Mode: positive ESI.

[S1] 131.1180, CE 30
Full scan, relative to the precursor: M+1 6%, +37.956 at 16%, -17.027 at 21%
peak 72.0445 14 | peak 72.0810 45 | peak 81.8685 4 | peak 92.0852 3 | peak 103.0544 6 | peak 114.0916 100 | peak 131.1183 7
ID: [M+H]+ of C6H14N2O: N-acetylputrescine, CC(=O)NCCCCN. Estimated probability 0.99. Eluted at 406 s.
Assigned peaks: 131.1183 C6H15N2O+ precursor; 114.0916 C6H12NO+; 72.0810 C4H10N+ (*CCCCN); 72.0445 C3H6NO+
Candidates for C6H14N2O [M+H]+, with the chance of each: N-acetylputrescine, CC(=O)NCCCCN: 99%; none of these: 1%

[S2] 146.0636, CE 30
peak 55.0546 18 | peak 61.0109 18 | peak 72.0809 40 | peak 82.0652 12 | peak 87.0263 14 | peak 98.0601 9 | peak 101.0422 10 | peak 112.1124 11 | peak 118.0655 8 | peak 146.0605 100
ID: No annotation. Eluted at 401 s.

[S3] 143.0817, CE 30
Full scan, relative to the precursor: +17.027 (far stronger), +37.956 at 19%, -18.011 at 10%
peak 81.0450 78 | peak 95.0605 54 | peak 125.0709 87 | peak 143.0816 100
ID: C6H11N2O2+; most likely C6H10N2O2 as [M+H]+. No structure assigned. Estimated probability 0.98. Eluted at 411 s.
Assigned peaks: 143.0816 C6H11N2O2+ precursor; 125.0709 C6H9N2O+; 95.0605 C5H7N2+; 81.0450 C4H5N2+

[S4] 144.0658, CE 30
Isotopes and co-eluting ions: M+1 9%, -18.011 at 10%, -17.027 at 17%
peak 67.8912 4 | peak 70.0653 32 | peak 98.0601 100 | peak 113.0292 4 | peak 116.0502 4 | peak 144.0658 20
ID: Composition C6H10NO3+; not identified further. Estimated probability 1.00. Eluted at 397 s.
Assigned peaks: 144.0658 C6H10NO3+ precursor; 98.0601 C5H8NO+; 70.0653 C4H8N+
Candidates for C6H11NO4 [M+H-H2O]+, with the chance of each: Aminoadipate, NC(CCCC(=O)O)C(=O)O: 30%; 2-Amino-3-methylpentanedioic acid, CC(CC(=O)O)C(N)C(=O)O: 4%; none of these: 66%

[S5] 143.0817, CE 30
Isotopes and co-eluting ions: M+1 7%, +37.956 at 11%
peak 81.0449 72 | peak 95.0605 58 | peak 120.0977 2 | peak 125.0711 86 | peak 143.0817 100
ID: C6H11N2O2+; most likely C6H10N2O2 as [M+H]+. No structure assigned. Estimated probability 0.98. Eluted at 407 s.
Assigned peaks: 143.0817 C6H11N2O2+ precursor; 125.0711 C6H9N2O+; 95.0605 C5H7N2+; 81.0449 C4H5N2+

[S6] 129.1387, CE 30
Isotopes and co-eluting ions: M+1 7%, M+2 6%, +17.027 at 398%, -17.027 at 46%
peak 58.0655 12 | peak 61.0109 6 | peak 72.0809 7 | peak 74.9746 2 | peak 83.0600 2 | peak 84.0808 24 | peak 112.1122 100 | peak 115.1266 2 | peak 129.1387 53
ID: Composition C7H17N2+; not identified further. Likely class: Organonitrogen compounds. May be an in-source fragment. Estimated probability 1.00. Eluted at 407 s.
Assigned peaks: 129.1387 C7H17N2+ precursor; 112.1122 C7H14N+; 84.0808 C5H10N+; 72.0809 C4H10N+; 58.0655 C3H8N+

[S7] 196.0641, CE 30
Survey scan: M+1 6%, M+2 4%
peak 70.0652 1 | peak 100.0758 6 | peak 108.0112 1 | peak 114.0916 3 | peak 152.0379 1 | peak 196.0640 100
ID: C6H13NO4S, seen as [M+H]+. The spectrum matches MES, O=S(=O)(O)CCN1CCOCC1 (MSI level 2). Eluted at 397 s.
Assigned peaks: 196.0640 C6H14NO4S+ precursor; 152.0379 C4H10NO3S+; 114.0916 C6H12NO+ (*CCN1CCOCC1); 108.0112 C2H6NO2S+; 100.0758 C5H10NO+ methylene-morpholinium; 70.0652 C4H8N+

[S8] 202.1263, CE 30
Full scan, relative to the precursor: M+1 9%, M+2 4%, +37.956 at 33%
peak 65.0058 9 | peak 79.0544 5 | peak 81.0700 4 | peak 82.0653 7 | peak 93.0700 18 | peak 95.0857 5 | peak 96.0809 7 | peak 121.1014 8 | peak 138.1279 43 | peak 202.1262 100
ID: [M+H]+ of 9-methanesulfinylnonanenitrile (C10H19NOS); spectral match. CS(=O)CCCCCCCCC#N. Eluted at 408 s.
Assigned peaks: 202.1262 C10H20NOS+ precursor; 138.1279 C9H16N+ (*CCCCCCCCC#N); 121.1014 C9H13+; 96.0809 C6H10N+ (*CCCCCC#N); 95.0857 C7H11+; 93.0700 C7H9+; 82.0653 C5H8N+ (*CCCCC#N); 81.0700 C6H9+; 79.0544 C6H7+

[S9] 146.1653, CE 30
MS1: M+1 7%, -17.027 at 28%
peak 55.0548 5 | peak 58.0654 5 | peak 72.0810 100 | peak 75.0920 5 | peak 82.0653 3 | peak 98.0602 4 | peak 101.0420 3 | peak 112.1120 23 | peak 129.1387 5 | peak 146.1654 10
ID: Neutral formula C7H19N3 ([M+H]+); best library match spermidine, SMILES N(CCCN)CCCCN. Eluted at 406 s.
Assigned peaks: 146.1654 C7H20N3+ precursor; 129.1387 C7H17N2+; 75.0920 C3H11N2+; 72.0810 C4H10N+ (*CCCCN); 58.0654 C3H8N+; 55.0548 C4H7+

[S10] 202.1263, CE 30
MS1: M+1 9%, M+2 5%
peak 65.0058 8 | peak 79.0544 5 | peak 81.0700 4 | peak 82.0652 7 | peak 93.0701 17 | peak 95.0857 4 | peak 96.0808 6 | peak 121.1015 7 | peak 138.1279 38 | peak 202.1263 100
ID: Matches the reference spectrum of 9-methanesulfinylnonanenitrile. Formula C10H19NOS, ion [M+H]+, structure CS(=O)CCCCCCCCC#N. Eluted at 401 s.
Assigned peaks: 202.1263 C10H20NOS+ precursor; 138.1279 C9H16N+ (*CCCCCCCCC#N); 121.1015 C9H13+; 96.0808 C6H10N+ (*CCCCCC#N); 95.0857 C7H11+; 93.0701 C7H9+; 82.0652 C5H8N+ (*CCCCC#N); 81.0700 C6H9+; 79.0544 C6H7+

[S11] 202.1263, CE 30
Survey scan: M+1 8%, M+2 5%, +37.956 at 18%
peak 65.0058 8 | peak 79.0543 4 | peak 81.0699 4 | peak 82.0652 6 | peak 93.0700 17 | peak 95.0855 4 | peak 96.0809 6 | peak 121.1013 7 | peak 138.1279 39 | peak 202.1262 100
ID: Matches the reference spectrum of 9-methanesulfinylnonanenitrile. Formula C10H19NOS, ion [M+H]+, structure CS(=O)CCCCCCCCC#N. Eluted at 405 s.
Assigned peaks: 202.1262 C10H20NOS+ precursor; 138.1279 C9H16N+ (*CCCCCCCCC#N); 121.1013 C9H13+; 96.0809 C6H10N+ (*CCCCCC#N); 95.0855 C7H11+; 93.0700 C7H9+; 82.0652 C5H8N+ (*CCCCC#N); 81.0699 C6H9+; 79.0543 C6H7+

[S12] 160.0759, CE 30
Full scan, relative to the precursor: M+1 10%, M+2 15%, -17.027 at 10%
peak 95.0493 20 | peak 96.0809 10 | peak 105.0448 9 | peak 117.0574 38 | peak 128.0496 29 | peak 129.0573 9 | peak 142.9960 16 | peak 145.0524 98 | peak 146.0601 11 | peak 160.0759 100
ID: Composition C10H10NO+; not identified further. Estimated probability 0.99. Eluted at 403 s.
Assigned peaks: 160.0759 C10H10NO+ precursor; 146.0601 C9H8NO+; 145.0524 C9H7NO+•; 128.0496 C9H6N+; 117.0574 C8H7N+•; 95.0493 C6H7O+

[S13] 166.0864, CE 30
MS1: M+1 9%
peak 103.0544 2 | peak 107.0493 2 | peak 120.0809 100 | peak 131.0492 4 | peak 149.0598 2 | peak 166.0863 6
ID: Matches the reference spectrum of Phenylalanine. Formula C9H11NO2, ion [M+H]+, structure NC(Cc1ccccc1)C(=O)O. Eluted at 408 s.
Assigned peaks: 166.0863 C9H12NO2+ precursor; 149.0598 C9H9O2+; 131.0492 C9H7O+; 120.0809 C8H10N+; 107.0493 C7H7O+; 103.0544 C8H7+

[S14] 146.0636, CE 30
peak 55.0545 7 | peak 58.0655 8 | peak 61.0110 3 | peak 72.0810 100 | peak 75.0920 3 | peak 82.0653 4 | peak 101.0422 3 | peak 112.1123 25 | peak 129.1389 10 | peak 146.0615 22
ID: C6H12NOS+; most likely C6H11NOS as [M+H]+. No structure assigned. Estimated probability 0.90. Eluted at 406 s.
Assigned peaks: 72.0810 C4H10N+; 58.0655 C3H8N+; 55.0545 C4H7+
Candidates for C6H11NOS [M+H]+, with the chance of each: 2-propan-2-yl-1,3-thiazolidin-4-one, CC(C)C1NC(=O)CS1: 7%; 6,6-dimethylthiomorpholin-3-one, CC1(C)CNC(=O)CS1: 5%; 2-propyl-1,3-thiazolidin-4-one, CCCC1NC(=O)CS1: 4%; none of these: 84%

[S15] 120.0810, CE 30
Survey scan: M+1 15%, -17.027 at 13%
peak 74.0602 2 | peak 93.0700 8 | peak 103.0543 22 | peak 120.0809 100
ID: Composition C8H10N+; not identified further. May be an in-source fragment. Estimated probability 1.00. Eluted at 408 s.
Assigned peaks: 120.0809 C8H10N+ precursor; 103.0543 C8H7+; 93.0700 C7H9+

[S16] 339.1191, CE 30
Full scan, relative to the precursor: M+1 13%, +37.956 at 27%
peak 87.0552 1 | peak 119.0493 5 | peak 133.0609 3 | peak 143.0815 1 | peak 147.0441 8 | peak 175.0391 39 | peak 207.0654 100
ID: C15H19N2O7+; most likely C15H18N2O7 as [M+H]+. No structure assigned. Estimated probability 1.00. Eluted at 402 s.
Assigned peaks: 207.0654 C11H11O4+; 175.0391 C10H7O3+; 147.0441 C9H7O2+; 119.0493 C8H7O+
Candidates for C15H18N2O7 [M+H]+, with the chance of each: COc1cc(C=CC(=O)NC(CC(N)=O)C(=O)O)cc(OC)c1O (in silico): 17%; none of these: 83%

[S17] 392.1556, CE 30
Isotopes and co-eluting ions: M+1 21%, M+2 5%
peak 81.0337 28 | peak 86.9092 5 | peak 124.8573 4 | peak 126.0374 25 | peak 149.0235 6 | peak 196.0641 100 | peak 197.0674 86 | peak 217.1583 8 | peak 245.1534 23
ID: No confident match or formula. Eluted at 398 s.

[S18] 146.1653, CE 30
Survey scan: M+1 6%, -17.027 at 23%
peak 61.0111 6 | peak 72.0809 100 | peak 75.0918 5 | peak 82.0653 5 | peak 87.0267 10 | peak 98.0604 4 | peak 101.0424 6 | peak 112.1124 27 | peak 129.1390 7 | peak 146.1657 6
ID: [M+H]+, C7H19N3, NCCCCNCCCN, spermidine [level 2] Isomers are not excluded. Eluted at 409 s.
Assigned peaks: 146.1657 C7H20N3+ precursor; 129.1390 C7H17N2+; 75.0918 C3H11N2+; 72.0809 C4H10N+ (*CCCCN)

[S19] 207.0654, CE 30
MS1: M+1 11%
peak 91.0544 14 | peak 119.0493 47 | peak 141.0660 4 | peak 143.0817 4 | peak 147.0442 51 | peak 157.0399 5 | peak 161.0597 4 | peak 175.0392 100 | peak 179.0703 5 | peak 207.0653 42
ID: Composition C11H11O4+; not identified further. Estimated probability 1.00. Eluted at 399 s.
Assigned peaks: 207.0653 C11H11O4+ precursor; 179.0703 C10H11O3+; 175.0392 C10H7O3+; 147.0442 C9H7O2+; 119.0493 C8H7O+; 91.0544 C7H7+

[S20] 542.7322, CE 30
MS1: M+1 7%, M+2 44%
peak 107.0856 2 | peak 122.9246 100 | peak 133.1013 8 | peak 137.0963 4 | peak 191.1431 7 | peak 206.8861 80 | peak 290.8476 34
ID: Unassigned. Eluted at 407 s.

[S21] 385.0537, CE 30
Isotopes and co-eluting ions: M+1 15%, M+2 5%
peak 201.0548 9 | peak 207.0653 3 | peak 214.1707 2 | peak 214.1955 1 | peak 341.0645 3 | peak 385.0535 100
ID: C14H18KO10+; most likely C14H18O10 as [M+K]+. No structure assigned. This ion alone may not settle the call. Estimated probability 0.91. Eluted at 399 s.
Assigned peaks: 385.0535 C14H18KO10+ precursor; 341.0645 C13H18KO8+; 207.0653 C11H11O4+; 201.0548 C12H9O3+

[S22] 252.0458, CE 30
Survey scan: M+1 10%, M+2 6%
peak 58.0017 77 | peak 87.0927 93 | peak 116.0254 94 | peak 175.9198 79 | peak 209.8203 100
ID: Unassigned. Eluted at 411 s.

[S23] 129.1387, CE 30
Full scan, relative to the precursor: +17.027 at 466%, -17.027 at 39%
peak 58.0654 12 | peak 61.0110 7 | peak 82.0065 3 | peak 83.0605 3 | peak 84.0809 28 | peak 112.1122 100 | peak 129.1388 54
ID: Composition C7H17N2+; not identified further. May be an in-source fragment. Estimated probability 1.00. Eluted at 411 s.
Assigned peaks: 129.1388 C7H17N2+ precursor; 112.1122 C7H14N+; 84.0809 C5H10N+; 58.0654 C3H8N+

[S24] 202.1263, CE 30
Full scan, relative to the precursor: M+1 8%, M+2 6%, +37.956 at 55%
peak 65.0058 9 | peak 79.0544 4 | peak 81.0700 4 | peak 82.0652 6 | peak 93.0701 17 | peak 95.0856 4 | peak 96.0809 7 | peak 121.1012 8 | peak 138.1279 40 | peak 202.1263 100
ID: Neutral formula C10H19NOS ([M+H]+); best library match 9-methanesulfinylnonanenitrile, SMILES CS(=O)CCCCCCCCC#N. No standard was run, so an isomer is possible. Eluted at 412 s.
Assigned peaks: 202.1263 C10H20NOS+ precursor; 138.1279 C9H16N+ (*CCCCCCCCC#N); 121.1012 C9H13+; 96.0809 C6H10N+ (*CCCCCC#N); 95.0856 C7H11+; 93.0701 C7H9+; 82.0652 C5H8N+ (*CCCCC#N); 81.0700 C6H9+; 79.0544 C6H7+

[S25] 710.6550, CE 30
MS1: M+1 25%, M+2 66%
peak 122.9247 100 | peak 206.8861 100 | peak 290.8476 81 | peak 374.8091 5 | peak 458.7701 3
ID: No confident match or formula. Eluted at 412 s.

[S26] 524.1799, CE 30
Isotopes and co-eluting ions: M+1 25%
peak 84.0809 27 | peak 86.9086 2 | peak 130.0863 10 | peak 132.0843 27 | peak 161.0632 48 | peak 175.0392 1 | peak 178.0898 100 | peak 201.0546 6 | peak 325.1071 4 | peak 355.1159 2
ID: Precursor ion composition C21H34NO12S+; no structure assigned. Eluted at 400 s.
Assigned peaks: 201.0546 C12H9O3+; 178.0898 C7H16NO2S+; 161.0632 C7H13O2S+

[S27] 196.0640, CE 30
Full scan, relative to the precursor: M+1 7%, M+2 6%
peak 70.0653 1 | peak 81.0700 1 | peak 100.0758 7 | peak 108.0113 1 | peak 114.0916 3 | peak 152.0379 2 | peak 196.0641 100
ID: Neutral formula C6H13NO4S ([M+H]+); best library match MES, SMILES O=S(=O)(O)CCN1CCOCC1. Eluted at 401 s.
Assigned peaks: 196.0641 C6H14NO4S+ precursor; 152.0379 C4H10NO3S+; 114.0916 C6H12NO+ (*CCN1CCOCC1); 108.0113 C2H6NO2S+; 100.0758 C5H10NO+ methylene-morpholinium; 70.0653 C4H8N+

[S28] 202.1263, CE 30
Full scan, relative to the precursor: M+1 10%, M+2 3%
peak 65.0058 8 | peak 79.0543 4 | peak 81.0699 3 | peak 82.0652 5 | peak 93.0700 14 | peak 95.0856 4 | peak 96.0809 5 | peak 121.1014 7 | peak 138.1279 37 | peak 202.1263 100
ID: [M+H]+ of C10H19NOS. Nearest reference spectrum 9-methanesulfinylnonanenitrile, CS(=O)CCCCCCCCC#N; the fit is partial, so an isomer is as likely. Eluted at 398 s.
Assigned peaks: 202.1263 C10H20NOS+ precursor; 138.1279 C9H16N+; 121.1014 C9H13+; 96.0809 C6H10N+; 95.0856 C7H11+; 93.0700 C7H9+; 82.0652 C5H8N+; 81.0699 C6H9+; 79.0543 C6H7+

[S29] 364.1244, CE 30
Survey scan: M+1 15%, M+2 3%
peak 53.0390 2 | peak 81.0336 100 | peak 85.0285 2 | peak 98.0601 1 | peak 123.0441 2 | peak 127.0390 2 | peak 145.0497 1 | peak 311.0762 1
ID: Composition C14H22NO10+; not identified further. Likely class: Organooxygen compounds. Estimated probability 0.98. Eluted at 398 s.
Assigned peaks: 81.0336 C5H5O+

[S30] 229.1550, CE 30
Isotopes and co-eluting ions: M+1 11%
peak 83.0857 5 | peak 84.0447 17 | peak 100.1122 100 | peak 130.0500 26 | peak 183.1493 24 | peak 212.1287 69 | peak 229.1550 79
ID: Composition C11H21N2O3+; not identified further. Estimated probability 1.00. Eluted at 403 s.
Assigned peaks: 229.1550 C11H21N2O3+ precursor; 212.1287 C11H18NO3+; 183.1493 C10H19N2O+; 130.0500 C5H8NO3+; 100.1122 C6H14N+; 84.0447 C4H6NO+; 83.0857 C6H11+

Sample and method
Organism or sample type: Arabidopsis thaliana
Instrument: Thermo Q Exactive HF hybrid Orbitrap
Run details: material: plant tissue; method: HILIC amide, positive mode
Title: Arabidopsis Nit1 knockout metabolomics
Repository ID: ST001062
